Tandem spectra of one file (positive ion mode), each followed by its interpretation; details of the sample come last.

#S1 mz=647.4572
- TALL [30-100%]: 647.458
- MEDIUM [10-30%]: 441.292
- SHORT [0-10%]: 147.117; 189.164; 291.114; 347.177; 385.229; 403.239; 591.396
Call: C42H64O3P+; most likely C42H63O3P as [M+H]+. No structure assigned. Likely class: Benzene and substituted derivatives. Retention 24.7 min.
Candidates for C42H63O3P [M+H]+, with the chance of each: Irgafos 168, CC(C)(C)c1ccc(OP(Oc2ccc(C(C)(C)C)cc2C(C)(C)C)Oc2ccc(C(C)(C)C)cc2C(C)(C)C)c(C(C)(C)C)c1, p=42%; tris(3,5-ditert-butylphenyl) phosphite, CC(C)(C)c1cc(OP(Oc2cc(C(C)(C)C)cc(C(C)(C)C)c2)Oc2cc(C(C)(C)C)cc(C(C)(C)C)c2)cc(C(C)(C)C)c1, p=3%; not listed, p=55%

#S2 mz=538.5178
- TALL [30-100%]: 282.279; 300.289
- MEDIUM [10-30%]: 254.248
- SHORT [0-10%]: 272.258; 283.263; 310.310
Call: C34H68NO3+; most likely C34H67NO3 as [M+H]+. No structure assigned. Likely class: Fatty Acyls. Retention 22.3 min.
Candidates for C34H67NO3 [M+H]+, with the chance of each: 2-(hexadecanoylamino)ethyl hexadecanoate, CCCCCCCCCCCCCCCC(=O)NCCOC(=O)CCCCCCCCCCCCCCC, p=25%; N-hexadecanoyl-N-(2-hydroxyethyl)hexadecanamide, CCCCCCCCCCCCCCCC(=O)N(CCO)C(=O)CCCCCCCCCCCCCCC, p=6%; not listed, p=69%

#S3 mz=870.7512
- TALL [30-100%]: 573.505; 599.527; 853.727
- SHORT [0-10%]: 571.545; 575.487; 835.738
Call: Ion formula C55H100NO6+; adduct and structure open. Likely class: Glycerolipids. Retention 26.7 min.

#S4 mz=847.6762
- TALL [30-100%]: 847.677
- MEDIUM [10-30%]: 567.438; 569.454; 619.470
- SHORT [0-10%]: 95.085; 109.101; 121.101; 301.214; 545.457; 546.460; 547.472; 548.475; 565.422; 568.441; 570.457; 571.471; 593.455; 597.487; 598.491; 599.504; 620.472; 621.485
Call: C53H92NaO6+; most likely C53H92O6 as [M+Na]+. No structure assigned. Likely class: Glycerolipids. Retention 26.2 min.

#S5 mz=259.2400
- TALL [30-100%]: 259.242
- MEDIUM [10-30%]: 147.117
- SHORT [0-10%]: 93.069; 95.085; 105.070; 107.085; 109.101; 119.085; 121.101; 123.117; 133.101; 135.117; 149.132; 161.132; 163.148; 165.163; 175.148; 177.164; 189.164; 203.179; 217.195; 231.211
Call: Ion formula C19H31+; adduct and structure open. Retention 28.4 min.

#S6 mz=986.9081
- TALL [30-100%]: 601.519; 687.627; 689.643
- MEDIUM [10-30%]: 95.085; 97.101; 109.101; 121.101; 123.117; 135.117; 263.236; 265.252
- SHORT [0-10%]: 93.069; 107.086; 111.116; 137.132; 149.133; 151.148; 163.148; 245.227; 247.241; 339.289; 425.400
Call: triacylglycerol; TG 60:3; C63H116O6; [M+NH4]+. Retention 29.5 min.

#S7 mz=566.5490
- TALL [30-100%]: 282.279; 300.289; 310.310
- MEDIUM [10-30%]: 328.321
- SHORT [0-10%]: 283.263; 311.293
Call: C36H72NO3+; most likely C36H71NO3 as [M+H]+. No structure assigned. Retention 23.4 min.
Candidates for C36H71NO3 [M+H]+, with the chance of each: N-hexadecanoyl-N-(2-hydroxyethyl)octadecanamide, CCCCCCCCCCCCCCCCCC(=O)N(CCO)C(=O)CCCCCCCCCCCCCCC, p=6%; CCCCCCCCCCCCCCCCCC(=O)NCCOC(=O)CCCCCCCCCCCCCCC (in silico), p=3%; CCCCCCCCCCCCCCCCCC(=O)OCCNC(=O)CCCCCCCCCCCCCCC (in silico), p=3%; not listed, p=88%

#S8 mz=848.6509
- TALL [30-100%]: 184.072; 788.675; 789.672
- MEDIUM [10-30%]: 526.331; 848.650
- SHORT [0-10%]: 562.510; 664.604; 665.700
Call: Lipid: PC O-42:6 (C50H90NO7P, [M+H]+). Retention 22.7 min.

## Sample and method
Organism or sample type: Homo sapiens
Mass spectrometer: LTQ Velos ETD
Study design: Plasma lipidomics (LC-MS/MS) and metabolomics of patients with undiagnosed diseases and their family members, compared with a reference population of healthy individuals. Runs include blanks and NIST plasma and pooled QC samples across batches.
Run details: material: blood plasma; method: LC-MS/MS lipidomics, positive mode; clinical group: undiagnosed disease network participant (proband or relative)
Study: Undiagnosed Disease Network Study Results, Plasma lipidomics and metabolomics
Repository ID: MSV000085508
